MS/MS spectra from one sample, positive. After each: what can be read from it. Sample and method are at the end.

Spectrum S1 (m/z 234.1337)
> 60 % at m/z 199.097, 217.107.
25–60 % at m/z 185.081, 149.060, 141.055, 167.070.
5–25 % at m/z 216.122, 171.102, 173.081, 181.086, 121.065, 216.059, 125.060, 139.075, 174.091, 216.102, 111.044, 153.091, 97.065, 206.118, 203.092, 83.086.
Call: Likely formula C10H16O5 ([M+NH4]+, ion C10H20NO5+). (p = 0.97). RT 562 s.
Peaks: m/z 217.107 C10H17O5+ (NH3 lost); m/z 203.092 C9H15O5+ (CH5N lost); m/z 199.097 C10H15O4+ (H2O + NH3 lost); m/z 185.081 C9H13O4+ (CH7NO lost); m/z 181.086 C10H13O3+ (2 H2O + NH3 lost); m/z 173.081 C8H13O4+ (C2H7NO lost); m/z 171.102 C9H15O3+ (CH5NO2 lost); m/z 167.070 C9H11O3+ (CH9NO2 lost); m/z 153.091 C9H13O2+ (CH7NO3 lost); m/z 149.060 C9H9O2+ (CH11NO3 lost); m/z 141.055 C7H9O3+ (C3H11NO2 lost); m/z 139.075 C8H11O2+ (C2H9NO3 lost); m/z 125.060 C7H9O2+ (C3H11NO3 lost); m/z 121.065 C8H9O+ (C2H11NO4 lost); m/z 111.044 C6H7O2+ (C4H13NO3 lost); m/z 97.065 C6H9O+ (C4H11NO4 lost); m/z 83.086 C6H11+ (C4H9NO5 lost)

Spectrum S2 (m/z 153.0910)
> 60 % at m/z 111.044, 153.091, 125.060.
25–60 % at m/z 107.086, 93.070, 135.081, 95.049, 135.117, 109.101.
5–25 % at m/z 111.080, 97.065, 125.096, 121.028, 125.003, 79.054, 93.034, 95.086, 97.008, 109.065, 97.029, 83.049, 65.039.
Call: Composition C9H13O2+; not identified further. (p = 1.00). RT 561 s.
Peaks: m/z 153.091 precursor; m/z 135.081 C9H11O+ (H2O lost); m/z 125.096 C8H13O+ (CO lost); m/z 125.060 C7H9O2+ (C2H4 lost); m/z 111.080 C7H11O+ (C2H2O lost); m/z 111.044 C6H7O2+ (C3H6 lost); m/z 109.101 C8H13+ (CO2 lost); m/z 109.065 C7H9O+ (C2H4O lost); m/z 107.086 C8H11+ (CH2O2 lost); m/z 97.065 C6H9O+ (C3H4O lost); m/z 97.029 C5H5O2+ (C4H8 lost); m/z 95.086 C7H11+ (C2H2O2 lost); m/z 95.049 C6H7O+ (C3H6O lost); m/z 93.070 C7H9+ (C2H4O2 lost); m/z 93.034 C6H5O+ (C3H8O lost); m/z 83.049 C5H7O+ (C4H6O lost); m/z 79.054 C6H7+ (C3H6O2 lost); m/z 65.039 C5H5+ (C4H8O2 lost)

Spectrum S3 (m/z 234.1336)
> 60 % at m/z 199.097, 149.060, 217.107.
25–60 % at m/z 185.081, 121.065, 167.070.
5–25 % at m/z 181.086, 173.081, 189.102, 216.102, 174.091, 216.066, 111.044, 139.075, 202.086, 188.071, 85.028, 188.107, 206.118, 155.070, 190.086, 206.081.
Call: Likely formula C10H16O5 ([M+NH4]+, ion C10H20NO5+). (p = 0.96). RT 538 s.
Peaks: m/z 217.107 C10H17O5+ (NH3 lost); m/z 199.097 C10H15O4+ (H2O + NH3 lost); m/z 185.081 C9H13O4+ (CH7NO lost); m/z 181.086 C10H13O3+ (2 H2O + NH3 lost); m/z 173.081 C8H13O4+ (C2H7NO lost); m/z 167.070 C9H11O3+ (CH9NO2 lost); m/z 155.070 C8H11O3+ (C2H9NO2 lost); m/z 149.060 C9H9O2+ (CH11NO3 lost); m/z 139.075 C8H11O2+ (C2H9NO3 lost); m/z 121.065 C8H9O+ (C2H11NO4 lost); m/z 111.044 C6H7O2+ (C4H13NO3 lost); m/z 85.028 C4H5O2+ (C6H15NO3 lost)

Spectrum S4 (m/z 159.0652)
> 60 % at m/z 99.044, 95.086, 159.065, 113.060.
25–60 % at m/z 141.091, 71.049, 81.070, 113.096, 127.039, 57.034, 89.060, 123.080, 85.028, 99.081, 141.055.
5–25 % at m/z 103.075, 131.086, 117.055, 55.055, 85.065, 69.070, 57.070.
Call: Precursor ion composition C7H11O4+; no structure assigned. RT 534 s.
Peaks: m/z 159.065 precursor; m/z 141.055 C7H9O3+ (H2O lost); m/z 127.039 C6H7O3+ (CH4O lost); m/z 117.055 C5H9O3+ (C2H2O lost); m/z 113.060 C6H9O2+ (CH2O2 lost); m/z 103.075 C5H11O2+ (C2O2 lost); m/z 99.044 C5H7O2+ (C2H4O2 lost); m/z 89.060 C4H9O2+ (C3H2O2 lost); m/z 85.065 C5H9O+ (C2H2O3 lost); m/z 85.028 C4H5O2+ (C3H6O2 lost); m/z 81.070 C6H9+ (CH2O4 lost); m/z 71.049 C4H7O+ (C3H4O3 lost); m/z 69.070 C5H9+ (C2H2O4 lost); m/z 57.070 C4H9+ (C3H2O4 lost); m/z 57.034 C3H5O+ (C4H6O3 lost); m/z 55.055 C4H7+ (C3H4O4 lost)

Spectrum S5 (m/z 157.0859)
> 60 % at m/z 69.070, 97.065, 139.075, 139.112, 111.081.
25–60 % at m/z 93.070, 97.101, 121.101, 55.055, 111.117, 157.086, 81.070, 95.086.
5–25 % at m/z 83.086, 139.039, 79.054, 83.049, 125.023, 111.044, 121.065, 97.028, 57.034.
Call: Composition C8H13O3+; not identified further. (p = 0.99). RT 534 s.
Peaks: m/z 157.086 precursor; m/z 139.075 C8H11O2+ (H2O lost); m/z 121.065 C8H9O+ (2 H2O lost); m/z 111.081 C7H11O+ (CH2O2 lost); m/z 111.044 C6H7O2+ (C2H6O lost); m/z 97.065 C6H9O+ (C2H4O2 lost); m/z 97.028 C5H5O2+ (C3H8O lost); m/z 95.086 C7H11+ (CH2O3 lost); m/z 93.070 C7H9+ (CH2O2 + H2O lost); m/z 83.086 C6H11+ (C2H2O3 lost); m/z 83.049 C5H7O+ (C3H6O2 lost); m/z 81.070 C6H9+ (C2H4O3 lost); m/z 79.054 C6H7+ (C2H6O3 lost); m/z 69.070 C5H9+ (C3H4O3 lost); m/z 57.034 C3H5O+ (C5H8O2 lost); m/z 55.055 C4H7+ (C4H6O3 lost)

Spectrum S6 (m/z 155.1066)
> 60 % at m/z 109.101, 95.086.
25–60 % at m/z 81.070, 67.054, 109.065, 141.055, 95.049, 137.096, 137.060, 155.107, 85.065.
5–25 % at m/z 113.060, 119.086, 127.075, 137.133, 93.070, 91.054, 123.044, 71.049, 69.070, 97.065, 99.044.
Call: Likely formula C9H14O2 ([M+H]+, ion C9H15O2+). (p = 0.81). RT 539 s.
Possible structures for C9H14O2 [M+H]+ (probability): 5-pent-1-enyloxolan-2-one, CCCC=CC1CCC(=O)O1 (0.18); none of these (0.82)
Peaks: m/z 155.107 precursor; m/z 137.096 C9H13O+ (H2O lost); m/z 127.075 C7H11O2+ (C2H4 lost); m/z 119.086 C9H11+ (2 H2O lost); m/z 113.060 C6H9O2+ (C3H6 lost); m/z 109.101 C8H13+ (CH2O2 lost); m/z 109.065 C7H9O+ (C2H6O lost); m/z 99.044 C5H7O2+ (C4H8 lost); m/z 97.065 C6H9O+ (C3H6O lost); m/z 95.086 C7H11+ (C2H4O2 lost); m/z 95.049 C6H7O+ (C3H8O lost); m/z 93.070 C7H9+ (C2H6O2 lost); m/z 91.054 C7H7+ (C2H8O2 lost); m/z 85.065 C5H9O+ (C4H6O lost); m/z 81.070 C6H9+ (C3H6O2 lost); m/z 71.049 C4H7O+ (C5H8O lost); m/z 69.070 C5H9+ (C4H6O2 lost); m/z 67.054 C5H7+ (C4H8O2 lost)

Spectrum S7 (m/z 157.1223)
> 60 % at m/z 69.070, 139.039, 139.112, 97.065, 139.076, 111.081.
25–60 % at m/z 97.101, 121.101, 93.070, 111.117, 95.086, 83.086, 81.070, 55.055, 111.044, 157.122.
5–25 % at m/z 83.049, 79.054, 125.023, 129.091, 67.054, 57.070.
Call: Likely formula C9H16O2 ([M+H]+, ion C9H17O2+). (p = 0.93). RT 562 s.
Possible structures for C9H16O2 [M+H]+ (probability): Hept-trans-2-en-1-yl acetate, CCCCC=CCOC(C)=O (0.03); hex-2-en-1-yl propanoate, CCCC=CCOC(=O)CC (0.03); Delta-nonalactone, CCCCC1CCCC(=O)O1 (0.03); Allyl hexanoate, C=CCOC(=O)CCCCC (0.03); none of these (0.88)
Peaks: m/z 157.122 precursor; m/z 139.112 C9H15O+ (H2O lost); m/z 129.091 C7H13O2+ (C2H4 lost); m/z 121.101 C9H13+ (2 H2O lost); m/z 111.117 C8H15+ (CH2O2 lost); m/z 111.081 C7H11O+ (C2H6O lost); m/z 97.101 C7H13+ (C2H4O2 lost); m/z 97.065 C6H9O+ (C3H8O lost); m/z 95.086 C7H11+ (C2H6O2 lost); m/z 93.070 C7H9+ (C2H8O2 lost); m/z 83.086 C6H11+ (C3H6O2 lost); m/z 83.049 C5H7O+ (C4H10O lost); m/z 81.070 C6H9+ (C3H8O2 lost); m/z 79.054 C6H7+ (C3H10O2 lost); m/z 69.070 C5H9+ (C4H8O2 lost); m/z 67.054 C5H7+ (C4H10O2 lost); m/z 57.070 C4H9+ (C5H8O2 lost); m/z 55.055 C4H7+ (C5H10O2 lost)

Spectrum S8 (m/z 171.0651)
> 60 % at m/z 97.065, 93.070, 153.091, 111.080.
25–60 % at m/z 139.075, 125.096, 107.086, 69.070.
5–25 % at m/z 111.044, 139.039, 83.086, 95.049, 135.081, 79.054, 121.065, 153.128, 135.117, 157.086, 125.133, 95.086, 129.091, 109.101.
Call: Composition C8H11O4+; not identified further. (p = 1.00). RT 561 s.
Peaks: m/z 139.039 C7H7O3+ (CH4O lost); m/z 111.044 C6H7O2+ (C2H4O2 lost); m/z 97.065 C6H9O+ (C2H2O3 lost); m/z 95.049 C6H7O+ (C2H4O3 lost); m/z 93.070 C7H9+ (CH2O4 lost); m/z 83.086 C6H11+ (C2O4 lost); m/z 79.054 C6H7+ (C2H4O4 lost); m/z 69.070 C5H9+ (C3H2O4 lost)

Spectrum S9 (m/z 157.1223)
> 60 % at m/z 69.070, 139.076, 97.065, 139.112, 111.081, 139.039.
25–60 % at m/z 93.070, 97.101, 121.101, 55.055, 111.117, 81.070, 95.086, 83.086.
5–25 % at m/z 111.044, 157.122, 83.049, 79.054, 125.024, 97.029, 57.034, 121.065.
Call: Likely formula C9H16O2 ([M+H]+, ion C9H17O2+). (p = 0.96). RT 541 s.
Peaks: m/z 157.122 precursor; m/z 139.112 C9H15O+ (H2O lost); m/z 121.101 C9H13+ (2 H2O lost); m/z 111.117 C8H15+ (CH2O2 lost); m/z 111.081 C7H11O+ (C2H6O lost); m/z 97.101 C7H13+ (C2H4O2 lost); m/z 97.065 C6H9O+ (C3H8O lost); m/z 95.086 C7H11+ (C2H6O2 lost); m/z 93.070 C7H9+ (C2H8O2 lost); m/z 83.086 C6H11+ (C3H6O2 lost); m/z 83.049 C5H7O+ (C4H10O lost); m/z 81.070 C6H9+ (C3H8O2 lost); m/z 79.054 C6H7+ (C3H10O2 lost); m/z 69.070 C5H9+ (C4H8O2 lost); m/z 57.034 C3H5O+ (C6H12O lost); m/z 55.055 C4H7+ (C5H10O2 lost)

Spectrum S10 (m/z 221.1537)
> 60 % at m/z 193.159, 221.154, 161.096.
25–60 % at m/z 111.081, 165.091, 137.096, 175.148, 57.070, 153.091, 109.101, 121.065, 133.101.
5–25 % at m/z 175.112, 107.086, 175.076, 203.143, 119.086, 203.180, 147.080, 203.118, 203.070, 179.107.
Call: Composition C14H21O2+; not identified further. (p = 1.00). RT 545 s.
Peaks: m/z 221.154 precursor; m/z 203.143 C14H19O+ (H2O lost); m/z 193.159 C13H21O+ (CO lost); m/z 179.107 C11H15O2+ (C3H6 lost); m/z 175.148 C13H19+ (CH2O2 lost); m/z 175.112 C12H15O+ (C2H6O lost); m/z 165.091 C10H13O2+ (C4H8 lost); m/z 161.096 C11H13O+ (C3H8O lost); m/z 153.091 C9H13O2+ (C5H8 lost); m/z 147.080 C10H11O+ (C4H10O lost); m/z 137.096 C9H13O+ (C5H8O lost); m/z 133.101 C10H13+ (C4H8O2 lost); m/z 121.065 C8H9O+ (C6H12O lost); m/z 119.086 C9H11+ (C5H10O2 lost); m/z 111.081 C7H11O+ (C7H10O lost); m/z 109.101 C8H13+ (C6H8O2 lost); m/z 107.086 C8H11+ (C6H10O2 lost); m/z 57.070 C4H9+ (C10H12O2 lost)

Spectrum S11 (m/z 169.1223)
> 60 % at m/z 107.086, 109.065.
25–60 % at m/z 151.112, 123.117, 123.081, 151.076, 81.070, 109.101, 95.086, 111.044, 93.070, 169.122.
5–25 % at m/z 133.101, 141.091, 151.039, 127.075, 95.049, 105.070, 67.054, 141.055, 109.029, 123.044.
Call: Composition C10H17O2+; not identified further. (p = 1.00). RT 557 s.
Peaks: m/z 169.122 precursor; m/z 151.112 C10H15O+ (H2O lost); m/z 141.091 C8H13O2+ (C2H4 lost); m/z 133.101 C10H13+ (2 H2O lost); m/z 127.075 C7H11O2+ (C3H6 lost); m/z 123.117 C9H15+ (CH2O2 lost); m/z 123.081 C8H11O+ (C2H6O lost); m/z 111.044 C6H7O2+ (C4H10 lost); m/z 109.101 C8H13+ (C2H4O2 lost); m/z 109.065 C7H9O+ (C3H8O lost); m/z 107.086 C8H11+ (C2H6O2 lost); m/z 105.070 C8H9+ (C2H8O2 lost); m/z 95.086 C7H11+ (C3H6O2 lost); m/z 95.049 C6H7O+ (C4H10O lost); m/z 93.070 C7H9+ (C3H8O2 lost); m/z 81.070 C6H9+ (C4H8O2 lost); m/z 67.054 C5H7+ (C5H10O2 lost)

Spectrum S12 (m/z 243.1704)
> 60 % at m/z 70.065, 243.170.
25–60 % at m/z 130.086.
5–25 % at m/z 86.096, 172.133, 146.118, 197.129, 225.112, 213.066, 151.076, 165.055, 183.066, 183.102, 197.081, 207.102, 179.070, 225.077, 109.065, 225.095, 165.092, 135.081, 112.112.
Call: Likely formula C12H22N2O3 ([M+H]+, ion C12H23N2O3+). (p = 0.95). RT 552 s.
Peaks: m/z 243.170 precursor; m/z 197.129 C10H17N2O2+ (C2H6O lost); m/z 183.102 C10H15O3+ (C2H8N2 lost); m/z 172.133 C9H18NO2+ (C3H5NO lost); m/z 165.092 C10H13O2+ (C2H10N2O lost); m/z 151.076 C9H11O2+ (C3H12N2O lost); m/z 146.118 C7H16NO2+ (C5H7NO lost); m/z 135.081 C9H11O+ (C3H12N2O2 lost); m/z 130.086 C6H12NO2+ (C6H11NO lost); m/z 112.112 C7H14N+ (C5H9NO3 lost); m/z 109.065 C7H9O+ (C5H14N2O2 lost); m/z 86.096 C5H12N+ (C7H11NO3 lost); m/z 70.065 C4H8N+ (C8H15NO3 lost)

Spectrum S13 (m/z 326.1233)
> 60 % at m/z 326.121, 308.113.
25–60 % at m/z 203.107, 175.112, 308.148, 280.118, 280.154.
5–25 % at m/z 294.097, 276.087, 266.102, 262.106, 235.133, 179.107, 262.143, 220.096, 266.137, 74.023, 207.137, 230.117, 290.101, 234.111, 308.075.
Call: Not annotated. RT 538 s.

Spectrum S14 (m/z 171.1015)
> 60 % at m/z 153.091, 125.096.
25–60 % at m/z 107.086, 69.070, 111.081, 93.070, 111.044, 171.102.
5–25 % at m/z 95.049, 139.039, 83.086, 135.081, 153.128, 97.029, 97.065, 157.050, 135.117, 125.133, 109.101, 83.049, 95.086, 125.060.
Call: Likely formula C9H14O3 ([M+H]+, ion C9H15O3+). (p = 0.93). RT 553 s.
Possible structures for C9H14O3 [M+H]+ (probability): 4-hydroxybut-2-enyl 2-methylbut-2-enoate, CC=C(C)C(=O)OCC=CCO (0.10); Myrotheciumone A, CC1C2CC(=O)OC2CC1(C)O (0.05); none of these (0.85)
Peaks: m/z 171.102 precursor; m/z 153.091 C9H13O2+ (H2O lost); m/z 135.081 C9H11O+ (2 H2O lost); m/z 125.096 C8H13O+ (CH2O2 lost); m/z 125.060 C7H9O2+ (C2H6O lost); m/z 111.081 C7H11O+ (C2H4O2 lost); m/z 111.044 C6H7O2+ (C3H8O lost); m/z 109.101 C8H13+ (CH2O3 lost); m/z 107.086 C8H11+ (CH2O2 + H2O lost); m/z 97.065 C6H9O+ (C3H6O2 lost); m/z 97.029 C5H5O2+ (C4H10O lost); m/z 95.086 C7H11+ (C2H4O3 lost); m/z 95.049 C6H7O+ (C3H8O2 lost); m/z 93.070 C7H9+ (C2H6O3 lost); m/z 83.086 C6H11+ (C3H4O3 lost); m/z 83.049 C5H7O+ (C4H8O2 lost); m/z 69.070 C5H9+ (C4H6O3 lost)

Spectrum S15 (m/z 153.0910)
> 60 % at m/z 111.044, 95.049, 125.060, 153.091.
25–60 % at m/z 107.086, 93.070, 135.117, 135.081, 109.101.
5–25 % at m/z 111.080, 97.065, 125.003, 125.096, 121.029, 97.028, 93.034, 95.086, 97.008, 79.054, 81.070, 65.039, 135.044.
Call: Composition C9H13O2+; not identified further. (p = 1.00). RT 539 s.
Peaks: m/z 153.091 precursor; m/z 135.081 C9H11O+ (H2O lost); m/z 125.096 C8H13O+ (CO lost); m/z 125.060 C7H9O2+ (C2H4 lost); m/z 111.080 C7H11O+ (C2H2O lost); m/z 111.044 C6H7O2+ (C3H6 lost); m/z 109.101 C8H13+ (CO2 lost); m/z 107.086 C8H11+ (CH2O2 lost); m/z 97.065 C6H9O+ (C3H4O lost); m/z 97.028 C5H5O2+ (C4H8 lost); m/z 95.086 C7H11+ (C2H2O2 lost); m/z 95.049 C6H7O+ (C3H6O lost); m/z 93.070 C7H9+ (C2H4O2 lost); m/z 93.034 C6H5O+ (C3H8O lost); m/z 81.070 C6H9+ (C3H4O2 lost); m/z 79.054 C6H7+ (C3H6O2 lost); m/z 65.039 C5H5+ (C4H8O2 lost)

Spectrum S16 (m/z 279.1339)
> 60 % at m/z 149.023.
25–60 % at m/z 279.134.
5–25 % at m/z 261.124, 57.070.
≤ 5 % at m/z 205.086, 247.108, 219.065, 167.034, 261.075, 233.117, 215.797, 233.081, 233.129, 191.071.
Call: Composition C14H19N2O4+; not identified further. (p = 0.99). RT 536 s.
Peaks: m/z 279.134 precursor; m/z 261.124 C14H17N2O3+ (H2O lost); m/z 247.108 C13H15N2O3+ (CH4O lost); m/z 219.065 C12H11O4+ (C2H8N2 lost); m/z 205.086 C12H13O3+ (C2H6N2O lost); m/z 149.023 C8H5O3+ (C6H14N2O lost); m/z 57.070 C4H9+

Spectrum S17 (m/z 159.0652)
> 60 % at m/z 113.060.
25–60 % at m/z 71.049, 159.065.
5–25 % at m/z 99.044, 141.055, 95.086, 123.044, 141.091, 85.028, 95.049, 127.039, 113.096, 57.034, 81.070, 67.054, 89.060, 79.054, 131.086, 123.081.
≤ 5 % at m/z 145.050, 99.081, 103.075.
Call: Composition C7H11O4+; not identified further. (p = 1.00). RT 556 s.
Peaks: m/z 159.065 precursor; m/z 145.050 C6H9O4+ (CH2 lost); m/z 141.055 C7H9O3+ (H2O lost); m/z 127.039 C6H7O3+ (CH4O lost); m/z 123.044 C7H7O2+ (2 H2O lost); m/z 113.060 C6H9O2+ (CH2O2 lost); m/z 103.075 C5H11O2+ (C2O2 lost); m/z 99.044 C5H7O2+ (C2H4O2 lost); m/z 95.049 C6H7O+ (CH2O2 + H2O lost); m/z 89.060 C4H9O2+ (C3H2O2 lost); m/z 85.028 C4H5O2+ (C3H6O2 lost); m/z 81.070 C6H9+ (CH2O4 lost); m/z 79.054 C6H7+ (CH4O4 lost); m/z 71.049 C4H7O+ (C3H4O3 lost); m/z 67.054 C5H7+ (C2H4O4 lost); m/z 57.034 C3H5O+ (C4H6O3 lost)

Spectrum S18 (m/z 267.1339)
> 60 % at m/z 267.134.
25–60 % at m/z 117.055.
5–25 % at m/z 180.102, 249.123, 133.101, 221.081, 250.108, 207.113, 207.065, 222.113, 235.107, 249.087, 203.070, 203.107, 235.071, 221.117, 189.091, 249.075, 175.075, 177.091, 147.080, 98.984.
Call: Best ion formula, uncertain: C13H19N2O4+. (p = 0.86). RT 549 s.
Peaks: m/z 267.134 precursor; m/z 250.108 C13H16NO4+ (NH3 lost); m/z 249.123 C13H17N2O3+ (H2O lost); m/z 235.107 C12H15N2O3+ (CH4O lost); m/z 222.113 C12H16NO3+ (CH3NO lost); m/z 221.081 C12H13O4+ (CH6N2 lost); m/z 207.113 C11H15N2O2+ (C2H4O2 lost); m/z 207.065 C11H11O4+ (C2H8N2 lost); m/z 203.070 C12H11O3+ (CH8N2O lost); m/z 189.091 C12H13O2+ (CH6N2O2 lost); m/z 180.102 C10H14NO2+ (C3H5NO2 lost); m/z 177.091 C11H13O2+ (C2H6N2O2 lost); m/z 175.075 C11H11O2+ (C2H8N2O2 lost); m/z 147.080 C10H11O+ (C3H8N2O3 lost); m/z 133.101 C10H13+ (C3H6N2O4 lost); m/z 117.055 C5H9O3+ (C8H10N2O lost)

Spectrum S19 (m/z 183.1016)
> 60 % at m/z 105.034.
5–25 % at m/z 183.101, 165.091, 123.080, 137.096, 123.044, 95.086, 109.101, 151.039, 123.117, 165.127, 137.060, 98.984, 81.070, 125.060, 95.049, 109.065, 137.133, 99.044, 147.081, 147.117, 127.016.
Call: Likely formula C10H14O3 ([M+H]+, ion C10H15O3+). (p = 0.71). RT 548 s.
Peaks: m/z 183.101 precursor; m/z 165.091 C10H13O2+ (H2O lost); m/z 147.081 C10H11O+ (2 H2O lost); m/z 137.096 C9H13O+ (CH2O2 lost); m/z 137.060 C8H9O2+ (C2H6O lost); m/z 125.060 C7H9O2+ (C3H6O lost); m/z 123.080 C8H11O+ (C2H4O2 lost); m/z 123.044 C7H7O2+ (C3H8O lost); m/z 109.101 C8H13+ (C2H2O3 lost); m/z 109.065 C7H9O+ (C3H6O2 lost); m/z 105.034 C7H5O+ (C3H10O2 lost); m/z 99.044 C5H7O2+ (C5H8O lost); m/z 95.086 C7H11+ (C3H4O3 lost); m/z 95.049 C6H7O+ (C4H8O2 lost); m/z 81.070 C6H9+ (C4H6O3 lost)

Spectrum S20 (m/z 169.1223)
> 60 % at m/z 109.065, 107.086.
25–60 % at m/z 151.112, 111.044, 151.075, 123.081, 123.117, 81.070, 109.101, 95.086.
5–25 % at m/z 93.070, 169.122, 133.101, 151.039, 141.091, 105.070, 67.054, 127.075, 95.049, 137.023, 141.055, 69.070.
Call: Composition C10H17O2+; not identified further. (p = 1.00). RT 535 s.
Peaks: m/z 169.122 precursor; m/z 151.112 C10H15O+ (H2O lost); m/z 141.091 C8H13O2+ (C2H4 lost); m/z 133.101 C10H13+ (2 H2O lost); m/z 127.075 C7H11O2+ (C3H6 lost); m/z 123.117 C9H15+ (CH2O2 lost); m/z 123.081 C8H11O+ (C2H6O lost); m/z 111.044 C6H7O2+ (C4H10 lost); m/z 109.101 C8H13+ (C2H4O2 lost); m/z 109.065 C7H9O+ (C3H8O lost); m/z 107.086 C8H11+ (C2H6O2 lost); m/z 105.070 C8H9+ (C2H8O2 lost); m/z 95.086 C7H11+ (C3H6O2 lost); m/z 95.049 C6H7O+ (C4H10O lost); m/z 93.070 C7H9+ (C3H8O2 lost); m/z 81.070 C6H9+ (C4H8O2 lost); m/z 69.070 C5H9+ (C5H8O2 lost); m/z 67.054 C5H7+ (C5H10O2 lost)

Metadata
Source given for the study: environmental samples
Study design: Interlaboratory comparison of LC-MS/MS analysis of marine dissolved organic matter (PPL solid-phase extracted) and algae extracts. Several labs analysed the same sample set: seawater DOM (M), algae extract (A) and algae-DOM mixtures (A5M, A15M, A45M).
Material: algae extract 15% in marine DOM
Method: laboratory 24
Extract: PPL solid-phase extraction
Study: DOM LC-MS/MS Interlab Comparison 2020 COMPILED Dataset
